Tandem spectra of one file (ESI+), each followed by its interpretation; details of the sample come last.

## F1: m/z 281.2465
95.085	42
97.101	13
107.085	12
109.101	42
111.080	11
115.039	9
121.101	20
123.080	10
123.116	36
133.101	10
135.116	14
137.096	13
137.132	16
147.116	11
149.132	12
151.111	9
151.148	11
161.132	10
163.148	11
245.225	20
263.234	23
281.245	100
Ion formula C18H33O2+; adduct and structure open. Estimated probability 1.00. RT = 1033 s.
Peaks:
m/z 95.085 C7H11+ (C11H22O2 lost)
m/z 97.101 C7H13+ (C11H20O2 lost)
m/z 107.085 C8H11+ (C10H22O2 lost)
m/z 109.101 C8H13+ (C10H20O2 lost)
m/z 111.080 C7H11O+ (C11H22O lost)
m/z 121.101 C9H13+ (C9H20O2 lost)
m/z 123.080 C8H11O+ (C10H22O lost)
m/z 123.116 C9H15+ (C9H18O2 lost)
m/z 133.101 C10H13+ (C8H20O2 lost)
m/z 135.116 C10H15+ (C8H18O2 lost)
m/z 137.096 C9H13O+ (C9H20O lost)
m/z 137.132 C10H17+ (C8H16O2 lost)
m/z 147.116 C11H15+ (C7H18O2 lost)
m/z 149.132 C11H17+ (C7H16O2 lost)
m/z 151.111 C10H15O+ (C8H18O lost)
m/z 151.148 C11H19+ (C7H14O2 lost)
m/z 163.148 C12H19+ (C6H14O2 lost)
m/z 245.225 C18H29+ (2 H2O lost)
m/z 281.245 C18H33O2+ precursor

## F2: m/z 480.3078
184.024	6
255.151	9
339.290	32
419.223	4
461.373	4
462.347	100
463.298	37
lysophosphatidylethanolamine; LPE 18:1; C23H46NO7P; [M+H]+. RT = 1244 s.
Peaks:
m/z 339.290 C21H39O3+ (C2H8NO4P lost)

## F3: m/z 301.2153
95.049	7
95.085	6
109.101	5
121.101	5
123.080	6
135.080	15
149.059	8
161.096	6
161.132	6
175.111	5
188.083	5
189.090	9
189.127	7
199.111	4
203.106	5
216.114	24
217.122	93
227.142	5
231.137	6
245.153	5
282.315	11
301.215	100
Ion formula C20H29O2+; adduct and structure open. Estimated probability 1.00. RT = 1266 s.
Peaks:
m/z 95.049 C6H7O+
m/z 95.085 C7H11+
m/z 109.101 C8H13+ (C12H16O2 lost)
m/z 121.101 C9H13+ (C11H16O2 lost)
m/z 123.080 C8H11O+ (C12H18O lost)
m/z 135.080 C9H11O+ (C11H18O lost)
m/z 149.059 C9H9O2+ (C11H20 lost)
m/z 161.096 C11H13O+ (C9H16O lost)
m/z 161.132 C12H17+ (C8H12O2 lost)
m/z 175.111 C12H15O+ (C8H14O lost)
m/z 189.090 C12H13O2+ (C8H16 lost)
m/z 189.127 C13H17O+ (C7H12O lost)
m/z 199.111 C14H15O+ (C6H14O lost)
m/z 203.106 C13H15O2+ (C7H14 lost)
m/z 216.114 C14H16O2+•
m/z 217.122 C14H17O2+ (C6H12 lost)
m/z 227.142 C16H19O+ (C4H10O lost)
m/z 231.137 C15H19O2+ (C5H10 lost)
m/z 245.153 C16H21O2+ (C4H8 lost)
m/z 301.215 C20H29O2+ precursor

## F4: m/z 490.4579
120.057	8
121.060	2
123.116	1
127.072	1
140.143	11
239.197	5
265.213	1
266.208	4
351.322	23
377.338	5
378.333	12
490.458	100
Likely formula C28H55N7 ([M+H]+, ion C28H56N7+). Estimated probability 0.97. RT = 1292 s.
Peaks:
m/z 123.116 C9H15+
m/z 140.143 C9H18N+
m/z 239.197 C11H23N6+
m/z 266.208 C12H24N7+
m/z 351.322 C19H39N6+ (C9H17N lost)
m/z 377.338 C21H41N6+ (C7H15N lost)
m/z 378.333 C20H40N7+ (C8H16 lost)
m/z 490.458 C28H56N7+ precursor

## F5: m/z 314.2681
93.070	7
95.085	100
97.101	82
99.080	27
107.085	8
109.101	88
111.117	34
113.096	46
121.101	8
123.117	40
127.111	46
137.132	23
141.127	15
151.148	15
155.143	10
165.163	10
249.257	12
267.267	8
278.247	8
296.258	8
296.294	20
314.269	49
Ion formula C18H36NO3+; adduct and structure open. Estimated probability 1.00. RT = 1365 s.
Peaks:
m/z 93.070 C7H9+
m/z 95.085 C7H11+
m/z 97.101 C7H13+
m/z 99.080 C6H11O+
m/z 107.085 C8H11+
m/z 109.101 C8H13+
m/z 111.117 C8H15+
m/z 113.096 C7H13O+
m/z 121.101 C9H13+ (C9H23NO3 lost)
m/z 123.117 C9H15+ (C9H21NO3 lost)
m/z 127.111 C8H15O+ (C10H21NO2 lost)
m/z 137.132 C10H17+ (C8H19NO3 lost)
m/z 141.127 C9H17O+ (C9H19NO2 lost)
m/z 151.148 C11H19+ (C7H17NO3 lost)
m/z 155.143 C10H19O+ (C8H17NO2 lost)
m/z 165.163 C12H21+ (C6H15NO3 lost)
m/z 278.247 C18H32NO+ (2 H2O lost)
m/z 296.258 C18H34NO2+ (H2O lost)
m/z 314.269 C18H36NO3+ precursor

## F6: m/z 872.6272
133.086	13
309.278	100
Likely formula C44H86O15 ([M+NH4]+, ion C44H90NO15+). Estimated probability 0.91. RT = 1395 s.
Peaks:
m/z 133.086 C6H13O3+
m/z 309.278 C20H37O2+
Possible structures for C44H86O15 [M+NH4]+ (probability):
20% CCCCCCCCC=CCCCCCCCC(=O)OCCOCCOCCOCCOCCOCCOCCOCCOCCOCCOCCOCCOCCO (in silico)
80% not listed

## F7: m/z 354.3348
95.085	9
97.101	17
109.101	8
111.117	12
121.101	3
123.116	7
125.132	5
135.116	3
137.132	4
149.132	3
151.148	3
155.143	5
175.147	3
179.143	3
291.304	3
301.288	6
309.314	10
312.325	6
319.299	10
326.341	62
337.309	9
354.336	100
Ion formula C22H44NO2+; adduct and structure open. Estimated probability 0.99. RT = 1411 s.
Peaks:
m/z 95.085 C7H11+
m/z 97.101 C7H13+
m/z 109.101 C8H13+
m/z 111.117 C8H15+
m/z 121.101 C9H13+
m/z 123.116 C9H15+
m/z 125.132 C9H17+
m/z 135.116 C10H15+
m/z 137.132 C10H17+
m/z 149.132 C11H17+
m/z 151.148 C11H19+
m/z 155.143 C10H19O+ (C12H25NO lost)
m/z 175.147 C13H19+ (C9H25NO2 lost)
m/z 179.143 C12H19O+ (C10H25NO lost)
m/z 291.304 C21H39+ (CH5NO2 lost)
m/z 301.288 C22H37+ (2 H2O + NH3 lost)
m/z 309.314 C21H41O+ (CH3NO lost)
m/z 312.325 C20H42NO+ (C2H2O lost)
m/z 319.299 C22H39O+ (H2O + NH3 lost)
m/z 326.341 C21H44NO+ (CO lost)
m/z 337.309 C22H41O2+ (NH3 lost)
m/z 354.336 C22H44NO2+ precursor

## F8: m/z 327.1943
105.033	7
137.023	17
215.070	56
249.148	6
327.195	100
Ion formula C21H27O3+; adduct and structure open. Class: Benzene and substituted derivatives. Estimated probability 1.00. RT = 1708 s.
Peaks:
m/z 105.033 C7H5O+
m/z 137.023 C7H5O3+ (C14H22 lost)
m/z 215.070 C13H11O3+ (C8H16 lost)
m/z 249.148 C15H21O3+ (C6H6 lost)
m/z 327.195 C21H27O3+ precursor

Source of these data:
Sample origin: Homo sapiens
Acquired on: LTQ Orbitrap Velos
Treatment: mock infection (control)
Time: 24 h
Material: primary lung fibroblasts
Method: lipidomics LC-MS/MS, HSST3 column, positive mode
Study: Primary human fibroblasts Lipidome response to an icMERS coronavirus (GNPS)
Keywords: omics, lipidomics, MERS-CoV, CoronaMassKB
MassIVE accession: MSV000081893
